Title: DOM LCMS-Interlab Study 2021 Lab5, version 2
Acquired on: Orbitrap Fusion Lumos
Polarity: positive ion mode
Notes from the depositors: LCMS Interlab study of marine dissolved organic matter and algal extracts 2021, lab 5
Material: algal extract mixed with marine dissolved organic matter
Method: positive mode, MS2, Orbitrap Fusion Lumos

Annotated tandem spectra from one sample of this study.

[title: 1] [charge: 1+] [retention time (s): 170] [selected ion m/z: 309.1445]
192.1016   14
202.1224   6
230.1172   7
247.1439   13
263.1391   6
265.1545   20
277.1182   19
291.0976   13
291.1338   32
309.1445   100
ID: Fragments: 291.1338 C15H19N2O4+, 277.1182 C14H17N2O4+, 265.1545 C14H21N2O3+, 192.1016 C11H14NO2+. Composition C15H21N2O5+; not identified further.

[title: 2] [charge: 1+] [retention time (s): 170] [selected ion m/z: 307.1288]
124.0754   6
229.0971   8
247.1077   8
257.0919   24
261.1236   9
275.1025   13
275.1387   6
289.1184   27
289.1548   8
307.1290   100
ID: Assigned ions: 289.1184 C15H17N2O4+, 275.1025 C14H15N2O4+, 261.1236 C14H17N2O3+, 257.0919 C14H13N2O3+. Composition C15H19N2O5+; not identified further. May be an in-source fragment.

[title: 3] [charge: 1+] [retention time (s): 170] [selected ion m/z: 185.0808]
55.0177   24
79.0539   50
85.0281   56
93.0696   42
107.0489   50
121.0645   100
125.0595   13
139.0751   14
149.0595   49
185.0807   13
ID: Assigned ions: 121.0645 C8H9O+, 107.0489 C7H7O+, 85.0281 C4H5O2+, 79.0539 C6H7+. Composition C9H13O4+; not identified further.

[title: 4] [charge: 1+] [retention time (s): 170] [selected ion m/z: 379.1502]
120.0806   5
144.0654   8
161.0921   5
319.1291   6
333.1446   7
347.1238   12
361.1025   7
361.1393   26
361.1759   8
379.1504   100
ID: Best ion formula, uncertain: C18H23N2O7+.

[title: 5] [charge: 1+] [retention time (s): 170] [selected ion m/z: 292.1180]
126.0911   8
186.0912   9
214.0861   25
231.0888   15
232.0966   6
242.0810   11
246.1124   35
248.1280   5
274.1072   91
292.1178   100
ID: Main product ions: 274.1072 C15H16NO4+, 246.1124 C14H16NO3+, 242.0810 C14H12NO3+, 214.0861 C13H12NO2+, 186.0912 C12H12NO+, 126.0911 C7H12NO+. Composition C15H18NO5+; not identified further.

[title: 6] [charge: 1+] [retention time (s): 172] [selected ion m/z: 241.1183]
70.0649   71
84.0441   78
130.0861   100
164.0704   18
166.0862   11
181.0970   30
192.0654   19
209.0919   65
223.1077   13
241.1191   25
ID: Fragments: 130.0861 C6H12NO2+, 84.0441 C4H6NO+, 70.0649 C4H8N+. Composition C11H17N2O4+; not identified further. Likely class: Carboxylic acids and derivatives. May be an in-source fragment.

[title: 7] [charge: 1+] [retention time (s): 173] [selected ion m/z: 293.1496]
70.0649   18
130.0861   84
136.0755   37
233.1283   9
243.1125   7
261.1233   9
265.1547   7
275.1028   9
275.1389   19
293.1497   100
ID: Main product ions: 275.1389 C15H19N2O3+, 136.0755 C8H10NO+, 130.0861 C6H12NO2+. Composition C15H21N2O4+; not identified further. Likely class: Carboxylic acids and derivatives. May be an in-source fragment.

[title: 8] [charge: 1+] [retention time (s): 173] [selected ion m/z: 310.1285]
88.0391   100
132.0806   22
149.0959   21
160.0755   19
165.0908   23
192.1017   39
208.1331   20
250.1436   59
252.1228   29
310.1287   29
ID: Ion C15H20NO6+, likely [M+H]+ of C15H19NO6; structure open.

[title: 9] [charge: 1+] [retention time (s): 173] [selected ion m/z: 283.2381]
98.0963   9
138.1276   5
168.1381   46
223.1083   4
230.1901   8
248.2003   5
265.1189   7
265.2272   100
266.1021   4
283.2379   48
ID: Composition C16H31N2O2+; not identified further.

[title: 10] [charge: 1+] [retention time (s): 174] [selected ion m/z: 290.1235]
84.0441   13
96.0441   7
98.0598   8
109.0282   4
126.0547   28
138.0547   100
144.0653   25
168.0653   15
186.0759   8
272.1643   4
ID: Composition C12H20NO7+; not identified further. Likely class: Organooxygen compounds.

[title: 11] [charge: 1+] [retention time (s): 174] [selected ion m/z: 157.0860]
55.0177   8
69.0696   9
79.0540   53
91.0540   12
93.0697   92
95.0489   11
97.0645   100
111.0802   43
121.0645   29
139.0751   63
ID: Fragments: 139.0751 C8H11O2+, 121.0645 C8H9O+, 111.0802 C7H11O+, 97.0645 C6H9O+, 93.0697 C7H9+, 79.0540 C6H7+. Composition C8H13O3+; not identified further.

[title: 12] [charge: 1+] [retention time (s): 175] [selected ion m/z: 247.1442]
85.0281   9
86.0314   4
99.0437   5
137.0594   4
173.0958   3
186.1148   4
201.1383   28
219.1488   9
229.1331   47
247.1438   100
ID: Composition C14H19N2O2+; not identified further.

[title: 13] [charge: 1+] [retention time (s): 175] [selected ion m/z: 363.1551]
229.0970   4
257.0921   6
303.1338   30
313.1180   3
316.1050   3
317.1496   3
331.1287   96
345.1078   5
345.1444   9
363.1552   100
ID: Ion C18H23N2O6+, likely [M+H]+ of C18H22N2O6; structure open.

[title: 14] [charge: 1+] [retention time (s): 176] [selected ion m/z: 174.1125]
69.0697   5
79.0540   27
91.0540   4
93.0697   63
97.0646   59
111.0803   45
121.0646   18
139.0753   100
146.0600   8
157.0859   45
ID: Assigned ions: 139.0753 C8H11O2+, 111.0803 C7H11O+, 97.0646 C6H9O+, 93.0697 C7H9+. Ion C8H16NO3+, likely [M+NH4]+ of C8H12O3; structure open.

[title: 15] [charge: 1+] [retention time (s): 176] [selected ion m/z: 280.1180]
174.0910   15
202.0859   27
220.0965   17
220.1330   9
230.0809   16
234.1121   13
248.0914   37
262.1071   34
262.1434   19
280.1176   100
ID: Composition C14H18NO5+; not identified further.

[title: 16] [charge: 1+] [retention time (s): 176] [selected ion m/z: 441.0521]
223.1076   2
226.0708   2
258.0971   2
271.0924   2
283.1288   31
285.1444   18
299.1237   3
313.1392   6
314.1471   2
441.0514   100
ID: No confident match or formula.

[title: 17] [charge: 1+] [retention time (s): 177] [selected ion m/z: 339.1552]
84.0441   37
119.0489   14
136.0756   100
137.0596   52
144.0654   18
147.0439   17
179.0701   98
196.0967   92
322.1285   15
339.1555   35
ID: Composition C16H23N2O6+; not identified further. Likely class: Carboxylic acids and derivatives.

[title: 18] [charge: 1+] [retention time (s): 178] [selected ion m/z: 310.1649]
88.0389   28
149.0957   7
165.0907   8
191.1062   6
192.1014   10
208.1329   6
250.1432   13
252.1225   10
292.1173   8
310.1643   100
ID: Peaks explained: 250.1432 C14H20NO3+, 88.0389 C3H6NO2+. Composition C16H24NO5+; not identified further.

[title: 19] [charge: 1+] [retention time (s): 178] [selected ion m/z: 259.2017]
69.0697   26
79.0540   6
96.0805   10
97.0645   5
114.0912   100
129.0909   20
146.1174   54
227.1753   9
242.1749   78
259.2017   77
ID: Fragment formulas: 242.1749 C13H24NO3+, 146.1174 C7H16NO2+, 129.0909 C7H13O2+, 114.0912 C6H12NO+, 96.0805 C6H10N+, 69.0697 C5H9+. Ion C13H27N2O3+, likely [M+H]+ of C13H26N2O3; structure open. Likely class: Fatty Acyls.
Structure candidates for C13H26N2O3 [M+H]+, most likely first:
  0.14 methyl 6-(6-aminohexanoylamino)hexanoate, COC(=O)CCCCCNC(=O)CCCCCN (in silico)
  0.86 something else

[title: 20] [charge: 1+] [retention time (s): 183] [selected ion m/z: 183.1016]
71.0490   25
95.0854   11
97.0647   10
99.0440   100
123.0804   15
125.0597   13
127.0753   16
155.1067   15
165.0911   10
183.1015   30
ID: Composition C10H15O3+; not identified further.

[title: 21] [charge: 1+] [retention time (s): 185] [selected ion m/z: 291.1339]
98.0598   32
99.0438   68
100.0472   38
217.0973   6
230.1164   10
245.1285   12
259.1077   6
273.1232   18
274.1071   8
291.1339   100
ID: Composition C15H19N2O4+; not identified further.

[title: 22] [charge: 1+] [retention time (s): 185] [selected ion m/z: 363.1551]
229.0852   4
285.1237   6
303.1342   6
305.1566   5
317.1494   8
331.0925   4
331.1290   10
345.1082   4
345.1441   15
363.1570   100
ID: Unknown.

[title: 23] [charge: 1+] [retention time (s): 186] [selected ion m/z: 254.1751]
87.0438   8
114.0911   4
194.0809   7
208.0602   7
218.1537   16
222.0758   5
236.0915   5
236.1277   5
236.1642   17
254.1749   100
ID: Peaks explained: 236.1642 C14H22NO2+, 218.1537 C14H20NO+, 87.0438 C4H7O2+. Composition C14H24NO3+; not identified further.

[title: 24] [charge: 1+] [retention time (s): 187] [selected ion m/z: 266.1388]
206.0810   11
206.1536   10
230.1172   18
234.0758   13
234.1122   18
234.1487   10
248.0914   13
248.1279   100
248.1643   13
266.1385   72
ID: Composition C14H20NO4+; not identified further.

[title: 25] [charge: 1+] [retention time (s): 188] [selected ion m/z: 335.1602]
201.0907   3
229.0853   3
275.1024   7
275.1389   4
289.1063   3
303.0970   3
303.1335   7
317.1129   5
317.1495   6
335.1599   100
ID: Composition C17H23N2O5+; not identified further.

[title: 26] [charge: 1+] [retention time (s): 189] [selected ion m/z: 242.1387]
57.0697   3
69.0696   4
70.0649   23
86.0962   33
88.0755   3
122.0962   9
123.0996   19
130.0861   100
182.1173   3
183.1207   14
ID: Fragment formulas: 130.0861 C6H12NO2+, 86.0962 C5H12N+, 70.0649 C4H8N+. Composition C12H20NO4+; not identified further.

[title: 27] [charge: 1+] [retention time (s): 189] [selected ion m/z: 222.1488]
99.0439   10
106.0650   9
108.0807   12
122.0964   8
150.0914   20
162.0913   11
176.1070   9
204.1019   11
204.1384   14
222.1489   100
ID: Composition C13H20NO2+; not identified further.

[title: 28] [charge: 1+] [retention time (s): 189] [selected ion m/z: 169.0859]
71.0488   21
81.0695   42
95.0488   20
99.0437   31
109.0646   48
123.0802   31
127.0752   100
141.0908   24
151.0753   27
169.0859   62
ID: Peaks explained: 127.0752 C7H11O2+, 109.0646 C7H9O+, 81.0695 C6H9+. Ion C9H13O3+, likely [M+H]+ of C9H12O3; structure open.
Structure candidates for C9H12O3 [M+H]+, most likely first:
  0.06 3-methyl-4,7-dioxooct-2-enal, CC(=O)CCC(=O)C(C)=CC=O
  0.05 3-acetyl-4-methylhex-3-ene-2,5-dione, CC(=O)C(C)=C(C(C)=O)C(C)=O
  0.04 4-acetylhept-3-ene-2,6-dione, CC(=O)C=C(CC(C)=O)C(C)=O
  0.04 CC(=O)C1=C(C)OC2OCCC12
  0.81 something else

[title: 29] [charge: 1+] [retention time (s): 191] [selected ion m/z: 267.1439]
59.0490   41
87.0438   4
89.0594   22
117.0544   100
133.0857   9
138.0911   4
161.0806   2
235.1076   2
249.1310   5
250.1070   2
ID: Fragments: 117.0544 C5H9O3+, 89.0594 C4H9O2+, 59.0490 C3H7O+. Ion C11H23O7+, likely [M+H]+ of C11H22O7; structure open. Likely class: Carboxylic acids and derivatives.
Structure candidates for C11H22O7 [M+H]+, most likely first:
  0.22 COC(=O)COCCOCCOCCOCCO
  0.78 something else

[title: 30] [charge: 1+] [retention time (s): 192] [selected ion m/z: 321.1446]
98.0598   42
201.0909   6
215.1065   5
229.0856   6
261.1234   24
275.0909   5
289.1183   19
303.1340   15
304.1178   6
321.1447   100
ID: Composition C16H21N2O5+; not identified further.

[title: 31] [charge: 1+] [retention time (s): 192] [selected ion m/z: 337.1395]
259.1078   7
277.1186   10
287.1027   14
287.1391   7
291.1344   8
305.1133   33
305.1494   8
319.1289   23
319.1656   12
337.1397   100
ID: Fragment formulas: 319.1289 C16H19N2O5+, 305.1133 C15H17N2O5+. Best ion formula, uncertain: C16H21N2O6+.

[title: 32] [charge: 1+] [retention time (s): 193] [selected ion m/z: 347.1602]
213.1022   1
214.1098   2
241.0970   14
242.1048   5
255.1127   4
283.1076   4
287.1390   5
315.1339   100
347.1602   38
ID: Composition C18H23N2O5+; not identified further.

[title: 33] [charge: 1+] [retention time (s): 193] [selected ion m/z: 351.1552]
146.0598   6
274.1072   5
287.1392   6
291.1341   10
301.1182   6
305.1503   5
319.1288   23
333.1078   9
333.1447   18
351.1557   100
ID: Fragment formulas: 333.1447 C17H21N2O5+, 319.1288 C16H19N2O5+, 301.1182 C16H17N2O4+, 291.1341 C15H19N2O4+, 287.1392 C16H19N2O3+, 146.0598 C9H8NO+. Composition C17H23N2O6+; not identified further.

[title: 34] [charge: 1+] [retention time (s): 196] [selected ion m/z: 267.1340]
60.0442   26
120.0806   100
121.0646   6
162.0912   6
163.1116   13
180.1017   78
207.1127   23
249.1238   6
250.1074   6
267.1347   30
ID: Peaks explained: 207.1127 C11H15N2O2+, 180.1017 C10H14NO2+, 120.0806 C8H10N+, 60.0442 C2H6NO+. Composition C13H19N2O4+; not identified further. Likely class: Carboxylic acids and derivatives.

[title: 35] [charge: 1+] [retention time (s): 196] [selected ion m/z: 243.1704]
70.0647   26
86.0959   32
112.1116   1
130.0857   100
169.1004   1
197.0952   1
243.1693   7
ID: Ion C12H23N2O3+, likely [M+H]+ of C12H22N2O3; structure open. Likely class: Carboxylic acids and derivatives.

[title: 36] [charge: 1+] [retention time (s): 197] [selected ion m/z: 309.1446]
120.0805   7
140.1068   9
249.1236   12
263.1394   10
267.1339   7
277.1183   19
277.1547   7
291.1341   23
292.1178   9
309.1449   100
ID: Composition C15H21N2O5+; not identified further.

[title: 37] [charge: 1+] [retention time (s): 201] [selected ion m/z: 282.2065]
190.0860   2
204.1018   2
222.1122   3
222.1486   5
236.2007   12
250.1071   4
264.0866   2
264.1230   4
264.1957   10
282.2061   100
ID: Composition C16H28NO3+; not identified further.

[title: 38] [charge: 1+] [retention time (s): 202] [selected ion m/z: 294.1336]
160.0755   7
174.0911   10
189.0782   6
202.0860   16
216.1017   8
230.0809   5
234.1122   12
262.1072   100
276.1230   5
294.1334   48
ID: Composition C15H20NO5+; not identified further.
